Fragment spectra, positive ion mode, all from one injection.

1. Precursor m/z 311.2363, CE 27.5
high: m/z 67.055 [C5H7+] 69.071 [C5H9+] 79.055 [C6H7+] 81.070 [C6H9+] 91.055 [C7H7+] 93.070 [C7H9+] 95.049 [C6H7O+] 95.086 [C7H11+] 97.065 [C6H9O+] 105.070 [C8H9+] 107.086 [C8H11+] 109.101 [C8H13+] 119.085 [C9H11+ (loss of C13H20O)] 121.101 [C9H13+ (loss of C13H18O)] 133.101 [C10H13+ (loss of C12H18O)] 145.101 [C11H13+ (loss of C11H18O)] 159.117 [C12H15+ (loss of C10H16O)]
mid: m/z 157.101 [C12H13+ (loss of C10H18O)]
What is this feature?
The ion is C22H31O+. (p = 0.99).
Possible structures (probability): 0.07 Desogestrel, C#CC1(O)CCC2C3CCC4=CCCCC4C3C(=C)CC21CC as [M+H]+; 0.07 CC(C=CC=C(C)C1=CC2=C(C)CCCC2(C)CCC1)=CC=O as [M+H]+; 0.06 CC(C=CC=C(C)C1=CC2=C(CCC1)CCCC2(C)C)=CC=O as [M+H]+; 0.04 CC12Cc3cocc3CC1CCC1C2CCC2(C)C1CCC2(C)O as [M+H-H2O]+; 0.76 other

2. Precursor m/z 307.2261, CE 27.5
high: m/z 55.055 [C4H7+] 67.055 [C5H7+] 79.055 [C6H7+] 81.070 [C6H9+] 83.086 [C6H11+] 91.055 [C7H7+] 93.070 [C7H9+] 95.050 [C6H7O+] 95.086 [C7H11+] 97.102 [C7H13+] 105.070 [C8H9+] 107.086 [C8H11+] 119.086 [C9H11+ (loss of C10H20O3)] 125.096 [C8H13O+ (loss of C11H18O2)] 149.096 [C10H13O+ (loss of C9H18O2)] 163.112 [C11H15O+ (loss of C8H16O2)] 275.200 [C18H27O2+ (loss of CH4O)] 307.226 [C19H31O3+ (precursor)]
Best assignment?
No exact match. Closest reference: FA 18:3;O2 ([M+H-H2O]+ 293.2111), shifted by +14.0157 (+CH2). Ion formula C19H31O3+. Suggests one more CH2 (methylated form or homolog). The link is tentative.

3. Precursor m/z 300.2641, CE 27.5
high: m/z 128.107 [C7H14NO+ (loss of C9H20N2O)] 142.123 [C8H16NO+ (loss of C8H18N2O)] 300.264 [C16H34N3O2+ (precursor)]
mid: m/z 85.065 [C5H9O+]
low: m/z 57.071 [C4H9+] 58.066 71.050 72.081 [C4H10N+] 84.081 100.076 [C5H10NO+] 114.091 [C6H12NO+ (loss of C10H22N2O)] 156.138 [C9H18NO+ (loss of C7H16N2O)] 165.018 166.021 183.029 184.032 225.065 240.088
Annotation?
The ion is C16H34N3O2+. (p = 0.92).

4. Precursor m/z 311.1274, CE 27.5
high: m/z 137.060 [C8H9O2+ (loss of C11H10O2)] 187.075 [C12H11O2+ (loss of C7H8O2)] 191.085 [C15H11+ (loss of C4H8O4)] 219.080 [C16H11O+ (loss of C3H8O3)] 247.075 [C17H11O2+ (loss of C2H8O2)] 251.106 [C17H15O2+ (loss of C2H4O2)] 279.101 [C18H15O3+ (loss of CH4O)] 311.127 [C19H19O4+ (precursor)]
mid: m/z 122.036 [C7H6O2+•] 161.060 [C10H9O2+ (loss of C9H10O2)] 190.077 [C15H10+•] 218.072 [C16H10O+•] 236.083 [C16H12O2+•] 264.078 [C17H12O3+•] 296.104 [C18H16O4+•]
low: m/z 159.080 [C11H11O+ (loss of C8H8O3)] 235.075 [C16H11O2+ (loss of C3H8O2)] 281.081 [C17H13O4+ (loss of C2H6)]
Best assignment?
The ion is C19H19O4+. (p = 1.00).

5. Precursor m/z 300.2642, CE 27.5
high: m/z 156.138 [C9H18NO+ (loss of C7H16N2O)] 300.264 [C16H34N3O2+ (precursor)]
mid: m/z 71.086 [C5H11+] 99.081 [C6H11O+] 128.107 [C7H14NO+ (loss of C9H20N2O)]
low: m/z 58.066 72.081 84.081 86.060 112.112 114.091 157.142 185.165 202.191 282.253 283.237
Annotation?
Ion C16H34N3O2+, likely [M+H]+ of C16H33N3O2; structure open. (p = 0.80).

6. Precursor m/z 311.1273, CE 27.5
high: m/z 137.060 [C8H9O2+ (loss of C11H10O2)] 191.085 [C15H11+ (loss of C4H8O4)] 219.080 [C16H11O+ (loss of C3H8O3)] 251.106 [C17H15O2+ (loss of C2H4O2)] 279.101 [C18H15O3+ (loss of CH4O)] 311.127 [C19H19O4+ (precursor)]
mid: m/z 122.036 [C7H6O2+•] 161.060 [C10H9O2+ (loss of C9H10O2)] 187.075 [C12H11O2+ (loss of C7H8O2)] 190.078 [C15H10+•] 218.072 [C16H10O+•] 220.087 236.083 [C16H12O2+•] 247.075 [C17H11O2+ (loss of C2H8O2)] 264.078 [C17H12O3+•] 296.104 [C18H16O4+•]
low: m/z 235.075 [C16H11O2+ (loss of C3H8O2)] 281.081 [C17H13O4+ (loss of C2H6)]
Best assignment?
The ion is C19H19O4+. (p = 1.00).

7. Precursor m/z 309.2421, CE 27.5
high: m/z 57.071 [C4H9+] 81.071 [C6H9+] 85.102 [C6H13+] 91.055 [C7H7+] 95.086 [C7H11+] 113.096 [C7H13O+ (loss of C12H20O2)] 165.127 [C11H17O+ (loss of C8H16O2)] 277.216 [C18H29O2+ (loss of CH4O)]
mid: m/z 55.055 [C4H7+] 67.055 [C5H7+] 79.055 [C6H7+] 93.070 [C7H9+] 95.050 [C6H7O+] 107.049 [C7H7O+] 107.086 [C8H11+] 147.117 [C11H15+ (loss of C8H18O3)] 149.096 [C10H13O+ (loss of C9H20O2)] 309.243 [C19H33O3+ (precursor)]
What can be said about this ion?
The ion is C19H33O3+. (p = 1.00).

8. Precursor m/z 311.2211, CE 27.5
high: m/z 293.211 [C18H29O3+ (loss of H2O)]
mid: m/z 55.055 [C4H7+] 97.102 [C7H13+]
low: m/z 67.055 [C5H7+] 69.071 71.086 [C5H11+] 79.055 [C6H7+] 81.070 [C6H9+] 83.086 [C6H11+] 93.070 [C7H9+] 99.081 [C6H11O+] 107.086 121.065 [C8H9O+ (loss of C10H22O3)] 125.096 [C8H13O+ (loss of C10H18O3)] 189.112 [C9H17O4+ (loss of C9H14)] 209.117 275.201 [C18H27O2+ (loss of 2 H2O)] 294.214
What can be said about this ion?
The ion is C18H31O4+. (p = 1.00).

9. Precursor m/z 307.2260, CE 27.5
high: m/z 307.226 [C19H31O3+ (precursor)]
mid: m/z 67.055 [C5H7+] 79.055 [C6H7+] 81.070 [C6H9+] 93.070 [C7H9+] 95.086 [C7H11+] 275.200 [C18H27O2+ (loss of CH4O)]
low: m/z 55.019 [C3H3O+] 55.055 [C4H7+] 69.071 [C5H9+] 83.086 [C6H11+] 91.055 [C7H7+] 95.049 [C6H7O+] 97.065 [C6H9O+] 105.070 [C8H9+] 107.049 [C7H7O+] 109.065 [C7H9O+ (loss of C12H22O2)] 121.065 [C8H9O+ (loss of C11H22O2)]
Which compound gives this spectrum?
The ion is C19H31O3+. (p = 1.00).

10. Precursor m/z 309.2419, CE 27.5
high: m/z 85.102 [C6H13+] 113.096 [C7H13O+ (loss of C12H20O2)] 165.127 [C11H17O+ (loss of C8H16O2)] 277.216 [C18H29O2+ (loss of CH4O)]
mid: m/z 55.055 [C4H7+] 57.071 [C4H9+] 67.055 [C5H7+] 70.014 79.055 [C6H7+] 81.070 [C6H9+] 91.055 [C7H7+] 93.070 [C7H9+] 95.050 [C6H7O+] 95.086 [C7H11+] 105.070 [C8H9+] 107.049 [C7H7O+] 107.086 [C8H11+] 149.096 [C10H13O+ (loss of C9H20O2)]
Which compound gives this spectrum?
The ion is C19H33O3+. (p = 1.00).

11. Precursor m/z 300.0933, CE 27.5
high: m/z 136.062 [C5H6N5+ (loss of C5H8O6)]
mid: m/z 178.072
low: m/z 71.013 109.051 123.067 133.051 137.045 137.065 150.077 151.061 152.057 164.057 [C6H6N5O+ (loss of C4H8O5)] 168.088 [C6H10N5O+ (loss of C4H4O5)] 190.072 252.072 254.089 282.084 300.094 [C10H14N5O6+ (precursor)]
What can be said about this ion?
Ion C10H14N5O6+, likely [M+H]+ of C10H13N5O6; structure open. (p = 0.75).

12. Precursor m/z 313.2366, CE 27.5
high: m/z 277.216 [C18H29O2+ (loss of 2 H2O)] 295.227 [C18H31O3+ (loss of H2O)]
mid: m/z 55.055 [C4H7+] 57.071 [C4H9+] 67.055 [C5H7+] 69.071 [C5H9+] 79.055 [C6H7+] 81.070 [C6H9+] 85.102 [C6H13+] 91.055 [C7H7+] 93.070 [C7H9+] 95.050 [C6H7O+] 95.086 [C7H11+] 105.070 [C8H9+] 107.086 [C8H11+] 109.101 [C8H13+] 133.101 [C10H13+ (loss of C8H20O4)] 165.127 [C11H17O+ (loss of C7H16O3)]
Which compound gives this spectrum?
The ion is C18H33O4+. (p = 1.00).

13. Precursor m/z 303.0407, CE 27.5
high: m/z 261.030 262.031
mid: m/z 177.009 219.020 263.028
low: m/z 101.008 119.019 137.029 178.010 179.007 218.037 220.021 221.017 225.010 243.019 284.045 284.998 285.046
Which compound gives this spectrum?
Unknown.

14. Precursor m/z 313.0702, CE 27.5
high: m/z 121.028 [C7H5O2+ (loss of C10H8O4)] 163.039 [C9H7O3+ (loss of C8H6O3)] 191.034 [C10H7O4+ (loss of C7H6O2)] 219.029 [C11H7O5+ (loss of C6H6O)] 313.070 [C17H13O6+ (precursor)]
mid: m/z 95.050 [C6H7O+] 109.029 [C6H5O2+] 135.044 [C8H7O2+ (loss of C9H6O4)]
low: m/z 65.039 68.998 [C3HO2+] 79.055 [C6H7+] 81.034 [C5H5O+] 107.049 [C7H7O+] 123.044 [C7H7O2+ (loss of C10H6O4)] 177.018 [C9H5O4+ (loss of C8H8O2)] 195.029 [C9H7O5+ (loss of C8H6O)] 209.044 [C10H9O5+ (loss of C7H4O)] 237.039 [C11H9O6+ (loss of C6H4)]
Identity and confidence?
Ion C17H13O6+, likely [M+H]+ of C17H12O6; structure open. (p = 0.92).

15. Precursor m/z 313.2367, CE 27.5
high: m/z 81.070 [C6H9+] 277.217 [C18H29O2+ (loss of 2 H2O)] 295.226 [C18H31O3+ (loss of H2O)]
mid: m/z 55.055 [C4H7+] 57.071 [C4H9+] 67.055 [C5H7+] 69.070 [C5H9+] 79.055 [C6H7+] 85.102 [C6H13+] 91.055 [C7H7+] 93.070 [C7H9+] 95.050 [C6H7O+] 95.086 [C7H11+] 105.070 [C8H9+] 107.086 [C8H11+] 109.101 [C8H13+] 133.101 [C10H13+ (loss of C8H20O4)] 165.127 [C11H17O+ (loss of C7H16O3)]
Which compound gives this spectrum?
The ion is C18H33O4+. (p = 1.00).

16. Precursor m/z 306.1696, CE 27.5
high: m/z 85.029 [C4H5O2+] 176.143 [C12H18N+ (loss of C5H6O4)] 306.169 [C17H24NO4+ (precursor)]
mid: m/z 70.066 [C4H8N+] 118.065 [C8H8N+ (loss of C9H16O4)]
low: m/z 57.034 67.055 70.919 81.070 84.081 [C5H10N+] 91.055 113.023 127.087 129.102 132.081 137.059 146.096 [C10H12N+ (loss of C7H12O4)] 177.146
What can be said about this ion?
The ion is C17H24NO4+. (p = 0.99).

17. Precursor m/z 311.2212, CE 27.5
high: m/z 55.055 [C4H7+] 57.071 [C4H9+] 67.055 [C5H7+] 79.055 [C6H7+] 81.070 [C6H9+] 91.055 [C7H7+] 93.070 [C7H9+] 95.086 [C7H11+] 107.086 [C8H11+] 111.044 [C6H7O2+] 133.101 [C10H13+ (loss of C8H18O4)] 209.117 [C12H17O3+ (loss of C6H14O)] 237.112 275.200 [C18H27O2+ (loss of 2 H2O)] 293.210
mid: m/z 69.071 [C5H9+] 83.086 [C6H11+] 119.086 [C9H11+ (loss of C9H20O4)]
Best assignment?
The ion is C18H31O4+. (p = 0.99).

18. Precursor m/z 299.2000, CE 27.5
high: m/z 95.050 [C6H7O+] 105.070 [C8H9+ (loss of C12H18O2)] 119.086 [C9H11+ (loss of C11H16O2)] 133.101 [C10H13+ (loss of C10H14O2)] 145.101 [C11H13+ (loss of C9H14O2)] 299.200 [C20H27O2+ (precursor)]
mid: m/z 55.055 [C4H7+] 67.055 [C5H7+] 81.070 [C6H9+] 91.055 [C7H7+] 93.070 [C7H9+] 107.086 [C8H11+ (loss of C12H16O2)] 109.065 [C7H9O+ (loss of C13H18O)] 121.101 [C9H13+ (loss of C11H14O2)] 143.085 [C11H11+ (loss of C9H16O2)] 157.101 [C12H13+ (loss of C8H14O2)] 161.096 [C11H13O+ (loss of C9H14O)] 281.190 [C20H25O+ (loss of H2O)]
Best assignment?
The ion is C20H27O2+. (p = 1.00).

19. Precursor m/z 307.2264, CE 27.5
high: m/z 81.070 [C6H9+] 93.070 [C7H9+] 275.200 [C18H27O2+ (loss of CH4O)] 307.226 [C19H31O3+ (precursor)]
mid: m/z 55.055 [C4H7+] 67.055 [C5H7+] 69.071 [C5H9+] 79.055 [C6H7+] 91.055 [C7H7+] 95.050 [C6H7O+] 95.086 [C7H11+] 105.070 [C8H9+] 107.086 [C8H11+] 119.086 [C9H11+ (loss of C10H20O3)] 131.085 [C10H11+ (loss of C9H20O3)] 133.101 [C10H13+ (loss of C9H18O3)] 147.117 [C11H15+ (loss of C8H16O3)] 257.190 [C18H25O+ (loss of CH6O2)]
What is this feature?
The ion is C19H31O3+. (p = 1.00).
Possible structures for C19H30O3 [M+H]+ (probability): 0.10 CCC=CCC1C(=O)C=CC1CCCCCCCC(=O)OC; 0.90 other

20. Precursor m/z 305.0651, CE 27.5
high: m/z 195.029 [C9H7O5+ (loss of C6H6O2)]
mid: m/z 85.029 [C4H5O2+]
low: m/z 57.034 [C3H5O+] 68.998 81.034 [C5H5O+] 97.029 107.013 109.029 121.029 [C7H5O2+ (loss of C8H8O5)] 125.023 [C6H5O3+ (loss of C9H8O4)] 137.023 149.023 153.018 167.034 171.029 177.018 196.032 287.055
Best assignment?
The ion is C15H13O7+. (p = 0.99).

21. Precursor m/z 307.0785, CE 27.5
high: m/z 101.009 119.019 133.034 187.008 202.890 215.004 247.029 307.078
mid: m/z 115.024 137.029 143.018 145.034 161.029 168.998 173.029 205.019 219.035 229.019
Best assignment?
No confident match or formula.

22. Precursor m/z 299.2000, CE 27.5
high: m/z 95.050 [C6H7O+] 105.070 [C8H9+ (loss of C12H18O2)] 119.086 [C9H11+ (loss of C11H16O2)] 145.101 [C11H13+ (loss of C9H14O2)] 299.200 [C20H27O2+ (precursor)]
mid: m/z 81.070 [C6H9+] 91.055 [C7H7+] 93.070 [C7H9+] 107.086 [C8H11+ (loss of C12H16O2)] 109.065 [C7H9O+ (loss of C13H18O)] 131.085 [C10H11+ (loss of C10H16O2)] 135.080 [C9H11O+ (loss of C11H16O)] 143.085 [C11H11+ (loss of C9H16O2)] 157.101 [C12H13+ (loss of C8H14O2)] 171.117 [C13H15+ (loss of C7H12O2)] 173.096 [C12H13O+ (loss of C8H14O)] 257.190 [C18H25O+ (loss of C2H2O)] 281.190 [C20H25O+ (loss of H2O)]
Which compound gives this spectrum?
The ion is C20H27O2+. (p = 1.00).

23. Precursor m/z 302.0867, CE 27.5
high: m/z 140.034 [C6H6NO3+ (loss of C6H10O5)]
low: m/z 56.966 61.029 69.034 81.034 85.029 [C4H5O2+] 97.029 122.023 127.039 145.049 223.011 229.048 257.044 260.030 273.039 274.047 285.040 302.086 [C12H16NO8+ (precursor)]
What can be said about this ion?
Ion C12H16NO8+, likely [M+H]+ of C12H15NO8; structure open. (p = 0.97).
Possible structures for C12H15NO8 [M+H]+ (probability): 0.10 O=C(O)c1cn(C2OC(CO)C(O)C(O)C2O)ccc1=O (in silico); 0.07 O=C(O)c1cnccc1OC1OC(CO)C(O)C(O)C1O; 0.83 other

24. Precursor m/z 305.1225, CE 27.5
high: m/z 71.086 [C5H11+] 99.081 [C6H11O+]
mid: m/z 259.050
low: m/z 70.066 81.071 [C6H9+] 83.013 [C4H3O2+] 85.029 87.044 [C4H7O2+] 93.070 95.086 111.008 [C5H3O3+ (loss of C8H18O5)] 113.023 115.039 [C5H7O3+ (loss of C8H14O5)] 121.028 [C7H5O2+ (loss of C6H16O6)] 136.075 143.034 275.045 287.045
Best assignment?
Ion C13H21O8+, likely [M+H]+ of C13H20O8; structure open. (p = 0.93).

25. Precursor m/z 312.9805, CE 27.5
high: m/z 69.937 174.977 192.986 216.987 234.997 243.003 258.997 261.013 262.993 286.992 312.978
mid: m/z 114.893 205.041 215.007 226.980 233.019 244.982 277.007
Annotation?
Unknown.

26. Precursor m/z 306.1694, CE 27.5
high: m/z 85.029 [C4H5O2+] 176.143 [C12H18N+ (loss of C5H6O4)] 306.169 [C17H24NO4+ (precursor)]
mid: m/z 118.065 [C8H8N+ (loss of C9H16O4)]
low: m/z 57.034 95.013 113.024 131.034 132.081 [C9H10N+ (loss of C8H14O4)] 133.089 134.096 146.096 [C10H12N+ (loss of C7H12O4)] 177.146 202.159 288.160
Best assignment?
The ion is C17H24NO4+. (p = 0.99).

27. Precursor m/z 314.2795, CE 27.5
high: m/z 142.122 [C8H16NO+ (loss of C9H20N2O)] 314.279 [C17H36N3O2+ (precursor)]
mid: m/z 57.071 [C4H9+] 85.065 [C5H9O+]
low: m/z 58.066 72.081 [C4H10N+] 84.081 86.097 112.112 114.091 [C6H12NO+] 143.126 156.138 [C9H18NO+ (loss of C8H18N2O)] 213.195 230.222 297.252
Identity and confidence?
Ion C17H36N3O2+, likely [M+H]+ of C17H35N3O2; structure open. (p = 0.94).

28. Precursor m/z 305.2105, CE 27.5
high: m/z 55.055 [C4H7+] 67.055 [C5H7+] 79.055 [C6H7+] 81.070 [C6H9+] 91.055 [C7H7+] 93.070 [C7H9+] 95.086 [C7H11+] 105.070 [C8H9+] 107.086 [C8H11+ (loss of C11H18O3)] 117.070 [C9H9+ (loss of C10H20O3)] 119.086 [C9H11+ (loss of C10H18O3)] 131.085 [C10H11+ (loss of C9H18O3)] 143.085 [C11H11+ (loss of C8H18O3)] 145.101 [C11H13+ (loss of C8H16O3)] 273.185 [C18H25O2+ (loss of CH4O)]
mid: m/z 69.071 [C5H9+] 133.101 [C10H13+ (loss of C9H16O3)] 305.210 [C19H29O3+ (precursor)]
What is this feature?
The ion is C19H29O3+. (p = 1.00).

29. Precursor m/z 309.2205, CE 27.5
high: m/z 67.055 [C5H7+] 79.055 [C6H7+] 81.070 [C6H9+] 91.055 [C7H7+] 93.070 [C7H9+] 95.050 [C6H7O+] 95.086 [C7H11+] 105.070 [C8H9+] 107.086 [C8H11+] 119.086 [C9H11+ (loss of C13H18O)] 121.101 [C9H13+ (loss of C13H16O)] 131.086 [C10H11+ (loss of C12H18O)] 133.101 [C10H13+ (loss of C12H16O)] 143.085 [C11H11+ (loss of C11H18O)] 145.101 [C11H13+ (loss of C11H16O)] 157.101 [C12H13+ (loss of C10H16O)] 159.117 [C12H15+ (loss of C10H14O)] 309.220 [C22H29O+ (precursor)]
Identity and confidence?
The ion is C22H29O+. (p = 0.97).

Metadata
Study organism: Bombax ceiba
Mass spectrometer: Q Exactive
Project: Reference metabolome of Bombax ceiba, several tissues, redundant spectra removed
